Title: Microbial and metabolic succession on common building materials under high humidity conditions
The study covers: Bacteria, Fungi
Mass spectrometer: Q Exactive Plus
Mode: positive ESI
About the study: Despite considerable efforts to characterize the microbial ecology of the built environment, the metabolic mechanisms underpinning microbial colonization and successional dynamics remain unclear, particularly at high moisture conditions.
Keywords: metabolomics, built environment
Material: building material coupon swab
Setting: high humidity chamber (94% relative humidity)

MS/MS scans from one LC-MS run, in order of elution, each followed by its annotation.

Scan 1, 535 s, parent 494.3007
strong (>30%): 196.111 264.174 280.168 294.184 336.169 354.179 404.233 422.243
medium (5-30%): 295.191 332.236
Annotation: Ion C29H40N3O4+, likely [M+H]+ of C29H39N3O4; structure open.
Fragment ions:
196.111 C14H14N+
264.174 C19H22N+
280.168 C19H22NO+
294.184 C20H24NO+
295.191 C17H27O4+
332.236 C24H30N+
336.169 C20H22N3O2+
354.179 C20H24N3O3+
404.233 C25H30N3O2+ (loss of C4H10O2)
422.243 C25H32N3O3+ (loss of C4H8O)

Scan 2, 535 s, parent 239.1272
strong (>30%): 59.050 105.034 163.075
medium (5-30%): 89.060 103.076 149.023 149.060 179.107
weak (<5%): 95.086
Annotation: The ion is C13H19O4+.
Fragment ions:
59.050 C3H7O+
89.060 C4H9O2+
95.086 C7H11+
103.076 C5H11O2+
105.034 C7H5O+
149.060 C9H9O2+ (loss of C4H10O2)
163.075 C10H11O2+ (loss of C3H8O2)
179.107 C11H15O2+ (loss of C2H4O2)

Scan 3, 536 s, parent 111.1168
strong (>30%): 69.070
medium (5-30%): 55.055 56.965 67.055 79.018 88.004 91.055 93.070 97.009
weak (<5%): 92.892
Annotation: The ion is C8H15+.
Fragment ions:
55.055 C4H7+ (loss of C4H8)
67.055 C5H7+ (loss of C3H8)
69.070 C5H9+ (loss of C3H6)

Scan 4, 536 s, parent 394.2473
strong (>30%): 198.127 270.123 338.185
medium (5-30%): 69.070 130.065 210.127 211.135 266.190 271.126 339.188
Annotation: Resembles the [M+H]+ spectrum of echinulin (C=CC(C)(C)c1[nH]c2c(CC=C(C)C)cc(CC=C(C)C)cc2c1CC1NC(=O)C(C)NC1=O, m/z 462.3115); the precursor differs by -C5H8. Formula C24H31N3O2, [M+H]+. Most simply a prenyl unit removed, position undetermined. The link is tentative.
Fragment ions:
130.065 C9H8N+
198.127 C14H16N+
210.127 C15H16N+
211.135 C15H17N+•
266.190 C19H24N+
270.123 C15H16N3O2+
338.185 C20H24N3O2+ (loss of C4H8)

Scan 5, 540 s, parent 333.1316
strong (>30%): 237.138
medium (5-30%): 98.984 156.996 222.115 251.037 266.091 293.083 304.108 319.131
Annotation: Unknown.

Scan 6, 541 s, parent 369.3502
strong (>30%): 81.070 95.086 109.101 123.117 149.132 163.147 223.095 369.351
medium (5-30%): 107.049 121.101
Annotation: The ion is C27H45+.
Fragment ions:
81.070 C6H9+
95.086 C7H11+
109.101 C8H13+
121.101 C9H13+
123.117 C9H15+
149.132 C11H17+
163.147 C12H19+
369.351 precursor

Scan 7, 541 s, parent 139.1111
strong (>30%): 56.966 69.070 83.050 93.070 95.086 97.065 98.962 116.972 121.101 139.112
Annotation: The ion is C9H15O+.
Chance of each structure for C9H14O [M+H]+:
2,4-Nonadienal, CCCCC=CC=CC=O (0.14)
Isophorone, CC1=CC(=O)CC(C)(C)C1 (0.10)
CC(C)C1C=CC(=O)CC1 (0.04)
something else (0.72)
Fragment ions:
69.070 C5H9+ (loss of C4H6O)
83.050 C5H7O+ (loss of C4H8)
93.070 C7H9+ (loss of C2H6O)
95.086 C7H11+ (loss of C2H4O)
97.065 C6H9O+ (loss of C3H6)
121.101 C9H13+ (loss of H2O)
139.112 precursor

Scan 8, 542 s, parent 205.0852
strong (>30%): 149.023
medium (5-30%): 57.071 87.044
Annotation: The ion is C12H13O3+.
Fragment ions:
57.071 C4H9+
87.044 C4H7O2+
149.023 C8H5O3+ (loss of C4H8)

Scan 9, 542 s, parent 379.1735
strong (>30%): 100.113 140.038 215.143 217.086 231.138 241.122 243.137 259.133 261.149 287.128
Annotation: Ion C20H27O7+, likely [M+H]+ of C20H26O7; structure open.
Fragment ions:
215.143 C15H19O+
217.086 C13H13O3+
231.138 C15H19O2+
241.122 C16H17O2+
243.137 C16H19O2+
259.133 C16H19O3+
261.149 C16H21O3+
287.128 C17H19O4+ (loss of C3H8O3)

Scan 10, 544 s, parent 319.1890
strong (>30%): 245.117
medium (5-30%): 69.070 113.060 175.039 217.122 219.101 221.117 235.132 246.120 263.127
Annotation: The ion is C19H27O4+.
Fragment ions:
69.070 C5H9+
113.060 C6H9O2+
175.039 C10H7O3+
217.122 C14H17O2+
219.101 C13H15O3+
221.117 C13H17O3+ (loss of C6H10O)
235.132 C14H19O3+ (loss of C5H8O)
245.117 C15H17O3+ (loss of C4H10O)
263.127 C15H19O4+ (loss of C4H8)

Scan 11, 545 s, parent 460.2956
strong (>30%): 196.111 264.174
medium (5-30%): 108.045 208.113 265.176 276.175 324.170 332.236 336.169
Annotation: Ion C29H38N3O2+, likely [M+H]+ of C29H37N3O2; structure open.
Fragment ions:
108.045 C6H6NO+
196.111 C14H14N+
208.113 C15H14N+
264.174 C19H22N+
276.175 C20H22N+
324.170 C19H22N3O2+
332.236 C24H30N+
336.169 C20H22N3O2+

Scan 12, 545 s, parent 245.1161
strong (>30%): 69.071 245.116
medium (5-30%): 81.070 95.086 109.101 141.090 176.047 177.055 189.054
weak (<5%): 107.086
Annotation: The ion is C15H17O3+.
Fragment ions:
69.071 C5H9+
81.070 C6H9+
95.086 C7H11+
107.086 C8H11+
109.101 C8H13+
141.090 C8H13O2+
176.047 C10H8O3+•
177.055 C10H9O3+ (loss of C5H8)
189.054 C11H9O3+ (loss of C4H8)
245.116 precursor

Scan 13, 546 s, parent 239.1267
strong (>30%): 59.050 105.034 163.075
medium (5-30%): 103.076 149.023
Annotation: Ion C13H19O4+, likely [M+H]+ of C13H18O4; structure open.
Chance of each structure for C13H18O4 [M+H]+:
2-[2-(2-methoxyethoxy)ethoxy]-1-phenylethanone, COCCOCCOCC(=O)c1ccccc1 (0.14)
1-(2-hydroxypropoxy)propan-2-yl benzoate, CC(O)COCC(C)OC(=O)c1ccccc1 (0.09)
something else (0.77)
Fragment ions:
59.050 C3H7O+
103.076 C5H11O2+
105.034 C7H5O+
163.075 C10H11O2+ (loss of C3H8O2)

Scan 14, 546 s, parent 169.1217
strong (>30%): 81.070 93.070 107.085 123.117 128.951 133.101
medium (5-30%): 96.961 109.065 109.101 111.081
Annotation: Ion C10H17O2+, likely [M+H]+ of C10H16O2; structure open.
Fragment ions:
81.070 C6H9+ (loss of C4H8O2)
93.070 C7H9+ (loss of C3H8O2)
107.085 C8H11+ (loss of C2H6O2)
109.065 C7H9O+ (loss of C3H8O)
109.101 C8H13+ (loss of C2H4O2)
111.081 C7H11O+ (loss of C3H6O)
123.117 C9H15+ (loss of CH2O2)
133.101 C10H13+ (loss of 2 H2O)

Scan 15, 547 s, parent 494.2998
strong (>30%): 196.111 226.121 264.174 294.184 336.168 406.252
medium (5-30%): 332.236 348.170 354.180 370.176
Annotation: The ion is C29H40N3O4+. Another ion of the same compound would help confirm this.
Fragment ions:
196.111 C14H14N+
226.121 C15H16NO+
264.174 C19H22N+
294.184 C20H24NO+
332.236 C24H30N+
336.168 C20H22N3O2+
348.170 C21H22N3O2+
354.180 C20H24N3O3+
370.176 C20H24N3O4+
406.252 C27H34O3+•

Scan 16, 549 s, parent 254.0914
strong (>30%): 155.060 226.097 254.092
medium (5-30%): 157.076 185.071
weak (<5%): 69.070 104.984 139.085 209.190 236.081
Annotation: Ion C14H12N3O2+, likely [M+H]+ of C14H11N3O2; structure open.
Chance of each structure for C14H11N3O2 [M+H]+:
Cc1nc(O)c(C=C2C=Nc3ccccc32)[nH]c1=O (in silico) (0.23)
something else (0.77)
Fragment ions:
155.060 C10H7N2+ (loss of C4H5NO2)
157.076 C10H9N2+ (loss of C4H3NO2)
185.071 C11H9N2O+ (loss of C3H3NO)
226.097 C13H12N3O+ (loss of CO)
236.081 C14H10N3O+ (loss of H2O)
254.092 precursor

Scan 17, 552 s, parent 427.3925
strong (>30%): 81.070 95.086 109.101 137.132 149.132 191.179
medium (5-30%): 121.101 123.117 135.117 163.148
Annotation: Ion C30H51O+, likely [M+H]+ of C30H50O; structure open.
Chance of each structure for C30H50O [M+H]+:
Friedelin, CC1C(=O)CCC2C1(C)CCC1C2(C)CCC2(C)C3CC(C)(C)CCC3(C)CCC12C (0.48)
Germanicol, CC1(C)C=C2C3CCC4C5(C)CCC(O)C(C)(C)C5CCC4(C)C3(C)CCC2(C)CC1 (0.08)
CC1C(=O)CCC2C1(C)CCC1(C)C3(C)CCC4(C)CCC(C)(C)CC4C3CCC21C (0.05)
CC1CC(C)(C)CC2C1CCC1(C)C3CCC4(C)C(C)C(=O)CCC4C3(C)CCC21C (0.03)
something else (0.36)
Fragment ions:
81.070 C6H9+
95.086 C7H11+
109.101 C8H13+
121.101 C9H13+
123.117 C9H15+
135.117 C10H15+
137.132 C10H17+
149.132 C11H17+
163.148 C12H19+
191.179 C14H23+

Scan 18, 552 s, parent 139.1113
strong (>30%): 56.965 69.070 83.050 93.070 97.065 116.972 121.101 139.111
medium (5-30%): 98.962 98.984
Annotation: The ion is C9H15O+.
Chance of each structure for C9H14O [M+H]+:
2,4-Nonadienal, CCCCC=CC=CC=O (0.14)
Isophorone, CC1=CC(=O)CC(C)(C)C1 (0.10)
CC(C)C1C=CC(=O)CC1 (0.04)
something else (0.72)
Fragment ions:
69.070 C5H9+ (loss of C4H6O)
83.050 C5H7O+ (loss of C4H8)
93.070 C7H9+ (loss of C2H6O)
97.065 C6H9O+ (loss of C3H6)
121.101 C9H13+ (loss of H2O)
139.111 precursor

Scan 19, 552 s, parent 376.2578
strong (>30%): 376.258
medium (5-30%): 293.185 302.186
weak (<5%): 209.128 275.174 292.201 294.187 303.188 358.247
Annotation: The ion is C21H34N3O3+.
Fragment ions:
209.128 C11H17N2O2+
275.174 C16H23N2O2+
292.201 C16H26N3O2+ (loss of C5H8O)
293.185 C16H25N2O3+ (loss of C5H9N)
302.186 C17H24N3O2+ (loss of C4H10O)
358.247 C21H32N3O2+ (loss of H2O)
376.258 precursor

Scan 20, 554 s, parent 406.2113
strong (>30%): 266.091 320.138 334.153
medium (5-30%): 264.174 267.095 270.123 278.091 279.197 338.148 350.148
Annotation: Ion C24H28N3O3+, likely [M+H]+ of C24H27N3O3; structure open. Likely class: Indoles and derivatives.
Chance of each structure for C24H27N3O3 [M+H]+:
C=CC(C)(C)c1[nH]c2ccc(CC3OC3(C)C)cc2c1C=c1[nH]c(=O)c(=C)[nH]c1=O (0.08)
C=CC(C)(C)c1[nH]c2ccc(CC(O)C(=C)C)cc2c1C=c1[nH]c(=O)c(=C)[nH]c1=O (in silico) (0.04)
something else (0.88)
Fragment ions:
264.174 C19H22N+
266.091 C15H12N3O2+
270.123 C15H16N3O2+
278.091 C16H12N3O2+
279.197 C20H25N+•
320.138 C19H18N3O2+ (loss of C5H10O)
334.153 C20H20N3O2+ (loss of C4H8O)
338.148 C19H20N3O3+ (loss of C5H8)
350.148 C20H20N3O3+ (loss of C4H8)

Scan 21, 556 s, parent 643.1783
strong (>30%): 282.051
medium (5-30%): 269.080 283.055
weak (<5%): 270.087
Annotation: Unknown.

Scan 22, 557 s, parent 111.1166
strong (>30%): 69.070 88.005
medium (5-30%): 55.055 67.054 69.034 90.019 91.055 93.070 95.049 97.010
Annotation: The ion is C8H15+.
Fragment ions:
55.055 C4H7+ (loss of C4H8)
67.054 C5H7+ (loss of C3H8)
69.070 C5H9+ (loss of C3H6)

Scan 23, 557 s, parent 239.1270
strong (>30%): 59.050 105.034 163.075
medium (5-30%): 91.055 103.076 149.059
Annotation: Ion C13H19O4+, likely [M+H]+ of C13H18O4; structure open.
Chance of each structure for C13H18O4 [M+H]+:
2-[2-(2-methoxyethoxy)ethoxy]-1-phenylethanone, COCCOCCOCC(=O)c1ccccc1 (0.14)
1-(2-hydroxypropoxy)propan-2-yl benzoate, CC(O)COCC(C)OC(=O)c1ccccc1 (0.09)
something else (0.77)
Fragment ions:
59.050 C3H7O+
91.055 C7H7+
103.076 C5H11O2+
105.034 C7H5O+
149.059 C9H9O2+ (loss of C4H10O2)
163.075 C10H11O2+ (loss of C3H8O2)

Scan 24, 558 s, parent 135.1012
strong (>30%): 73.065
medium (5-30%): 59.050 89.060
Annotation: The ion is C6H15O3+. Likely class: Organooxygen compounds.
Fragment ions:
59.050 C3H7O+ (loss of C3H8O2)
73.065 C4H9O+ (loss of C2H6O2)
89.060 C4H9O2+ (loss of C2H6O)

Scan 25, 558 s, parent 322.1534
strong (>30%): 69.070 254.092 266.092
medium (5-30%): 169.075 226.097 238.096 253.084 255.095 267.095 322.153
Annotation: The ion is C19H20N3O2+.
Fragment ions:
69.070 C5H9+
169.075 C11H9N2+
226.097 C13H12N3O+ (loss of C6H8O)
238.096 C14H12N3O+ (loss of C5H8O)
253.084 C14H11N3O2+•
254.092 C14H12N3O2+ (loss of C5H8)
266.092 C15H12N3O2+ (loss of C4H8)
322.153 precursor

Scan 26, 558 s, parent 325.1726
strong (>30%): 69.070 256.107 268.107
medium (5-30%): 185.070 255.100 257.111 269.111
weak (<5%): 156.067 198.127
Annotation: Unknown.

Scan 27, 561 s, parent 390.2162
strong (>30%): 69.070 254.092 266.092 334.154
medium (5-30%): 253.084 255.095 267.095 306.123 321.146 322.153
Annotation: Ion C24H28N3O2+, likely [M+H]+ of C24H27N3O2; structure open.
Chance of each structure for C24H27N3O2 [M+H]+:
C=CC(C)(C)c1[nH]c2c(CC=C(C)C)cccc2c1C=c1nc(O)c(=C)[nH]c1=O (0.12)
C=CC(C)(C)c1[nH]c2cc(CC=C(C)C)ccc2c1C=c1nc(O)c(=C)nc1O (0.10)
C=CC(C)(C)c1[nH]c2ccc(CC=C(C)C)cc2c1C=c1nc(O)c(=C)[nH]c1=O (0.07)
something else (0.71)
Fragment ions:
69.070 C5H9+
253.084 C14H11N3O2+•
254.092 C14H12N3O2+
266.092 C15H12N3O2+
306.123 C18H16N3O2+ (loss of C6H12)
321.146 C19H19N3O2+•
322.153 C19H20N3O2+ (loss of C5H8)
334.154 C20H20N3O2+ (loss of C4H8)

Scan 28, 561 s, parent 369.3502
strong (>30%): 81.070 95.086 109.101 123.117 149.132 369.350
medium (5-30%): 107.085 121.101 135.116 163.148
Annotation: The ion is C27H45+. Likely class: Steroids and steroid derivatives.
Fragment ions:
81.070 C6H9+
95.086 C7H11+
107.085 C8H11+
109.101 C8H13+
121.101 C9H13+
123.117 C9H15+
135.116 C10H15+
149.132 C11H17+
163.148 C12H19+
369.350 precursor

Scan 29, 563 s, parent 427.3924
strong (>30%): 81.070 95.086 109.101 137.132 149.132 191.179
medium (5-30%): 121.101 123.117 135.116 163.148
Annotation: Ion C30H51O+, likely [M+H]+ of C30H50O; structure open.
Chance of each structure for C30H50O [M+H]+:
Friedelin, CC1C(=O)CCC2C1(C)CCC1C2(C)CCC2(C)C3CC(C)(C)CCC3(C)CCC12C (0.48)
Germanicol, CC1(C)C=C2C3CCC4C5(C)CCC(O)C(C)(C)C5CCC4(C)C3(C)CCC2(C)CC1 (0.08)
CC1C(=O)CCC2C1(C)CCC1(C)C3(C)CCC4(C)CCC(C)(C)CC4C3CCC21C (0.05)
CC1CC(C)(C)CC2C1CCC1(C)C3CCC4(C)C(C)C(=O)CCC4C3(C)CCC21C (0.03)
something else (0.36)
Fragment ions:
81.070 C6H9+
95.086 C7H11+
109.101 C8H13+
121.101 C9H13+
123.117 C9H15+
135.116 C10H15+
137.132 C10H17+
149.132 C11H17+
163.148 C12H19+
191.179 C14H23+

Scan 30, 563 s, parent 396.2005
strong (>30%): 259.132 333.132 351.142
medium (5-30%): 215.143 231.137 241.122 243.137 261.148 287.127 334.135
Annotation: Ion C20H30NO7+, likely [M+NH4]+ of C20H26O7; structure open.
Fragment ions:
215.143 C15H19O+
231.137 C15H19O2+
243.137 C16H19O2+
259.132 C16H19O3+
261.148 C16H21O3+
287.127 C17H19O4+
333.132 C18H21O6+ (loss of C2H9NO)
351.142 C18H23O7+ (loss of C2H7N)

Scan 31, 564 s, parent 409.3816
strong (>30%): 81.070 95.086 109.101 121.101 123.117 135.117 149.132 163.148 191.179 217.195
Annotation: The ion is C30H49+.
Fragment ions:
81.070 C6H9+
95.086 C7H11+
109.101 C8H13+
121.101 C9H13+
123.117 C9H15+
135.117 C10H15+
149.132 C11H17+
163.148 C12H19+
191.179 C14H23+
217.195 C16H25+

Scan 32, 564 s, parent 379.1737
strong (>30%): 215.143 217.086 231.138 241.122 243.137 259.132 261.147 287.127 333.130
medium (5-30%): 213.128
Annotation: Ion C20H27O7+, likely [M+H]+ of C20H26O7; structure open.
Fragment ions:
213.128 C15H17O+
215.143 C15H19O+
217.086 C13H13O3+
231.138 C15H19O2+
241.122 C16H17O2+
243.137 C16H19O2+
259.132 C16H19O3+
261.147 C16H21O3+
287.127 C17H19O4+ (loss of C3H8O3)

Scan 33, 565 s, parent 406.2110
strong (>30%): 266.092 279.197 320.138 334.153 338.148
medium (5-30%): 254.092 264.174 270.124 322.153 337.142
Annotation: Ion C24H28N3O3+, likely [M+H]+ of C24H27N3O3; structure open.
Chance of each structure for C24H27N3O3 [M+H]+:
C=CC(C)(C)c1[nH]c2ccc(CC3OC3(C)C)cc2c1C=c1[nH]c(=O)c(=C)[nH]c1=O (0.08)
C=CC(C)(C)c1[nH]c2ccc(CC(O)C(=C)C)cc2c1C=c1[nH]c(=O)c(=C)[nH]c1=O (in silico) (0.04)
something else (0.88)
Fragment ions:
254.092 C14H12N3O2+
264.174 C19H22N+
266.092 C15H12N3O2+
270.124 C15H16N3O2+
279.197 C20H25N+•
320.138 C19H18N3O2+ (loss of C5H10O)
322.153 C19H20N3O2+ (loss of C5H8O)
334.153 C20H20N3O2+ (loss of C4H8O)
337.142 C19H19N3O3+•

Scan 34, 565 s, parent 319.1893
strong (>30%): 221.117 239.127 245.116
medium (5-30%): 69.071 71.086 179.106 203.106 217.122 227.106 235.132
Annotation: Ion C19H27O4+, likely [M+H]+ of C19H26O4; structure open.
Fragment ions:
69.071 C5H9+
71.086 C5H11+
179.106 C11H15O2+
203.106 C13H15O2+
217.122 C14H17O2+
221.117 C13H17O3+ (loss of C6H10O)
235.132 C14H19O3+ (loss of C5H8O)
239.127 C13H19O4+ (loss of C6H8)
245.116 C15H17O3+ (loss of C4H10O)

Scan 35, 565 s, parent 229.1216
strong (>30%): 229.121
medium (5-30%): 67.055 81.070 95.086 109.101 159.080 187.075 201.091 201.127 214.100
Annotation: The ion is C15H17O2+.
Fragment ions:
67.055 C5H7+
81.070 C6H9+
95.086 C7H11+
109.101 C8H13+
159.080 C11H11O+ (loss of C4H6O)
187.075 C12H11O2+ (loss of C3H6)
201.091 C13H13O2+ (loss of C2H4)
201.127 C14H17O+ (loss of CO)
214.100 C14H14O2+•
229.121 precursor

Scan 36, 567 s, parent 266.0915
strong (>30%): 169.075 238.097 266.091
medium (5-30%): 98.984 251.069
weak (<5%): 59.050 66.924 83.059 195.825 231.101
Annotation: The ion is C15H12N3O2+. May be an in-source fragment.
Fragment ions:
169.075 C11H9N2+ (loss of C4H3NO2)
238.097 C14H12N3O+ (loss of CO)
266.091 precursor

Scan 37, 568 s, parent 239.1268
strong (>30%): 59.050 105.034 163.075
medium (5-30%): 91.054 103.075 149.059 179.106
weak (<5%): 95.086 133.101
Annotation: The ion is C13H19O4+. Co-elutes with 34, which gives this ion as a fragment: possibly formed in the source.
Fragment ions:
59.050 C3H7O+
91.054 C7H7+
95.086 C7H11+
103.075 C5H11O2+
105.034 C7H5O+
133.101 C10H13+
149.059 C9H9O2+ (loss of C4H10O2)
163.075 C10H11O2+ (loss of C3H8O2)
179.106 C11H15O2+ (loss of C2H4O2)

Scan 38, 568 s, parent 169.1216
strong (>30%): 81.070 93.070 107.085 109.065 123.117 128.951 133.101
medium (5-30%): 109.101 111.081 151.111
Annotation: Ion C10H17O2+, likely [M+H]+ of C10H16O2; structure open.
Fragment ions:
81.070 C6H9+ (loss of C4H8O2)
93.070 C7H9+ (loss of C3H8O2)
107.085 C8H11+ (loss of C2H6O2)
109.065 C7H9O+ (loss of C3H8O)
109.101 C8H13+ (loss of C2H4O2)
111.081 C7H11O+ (loss of C3H6O)
123.117 C9H15+ (loss of CH2O2)
133.101 C10H13+ (loss of 2 H2O)
151.111 C10H15O+ (loss of H2O)
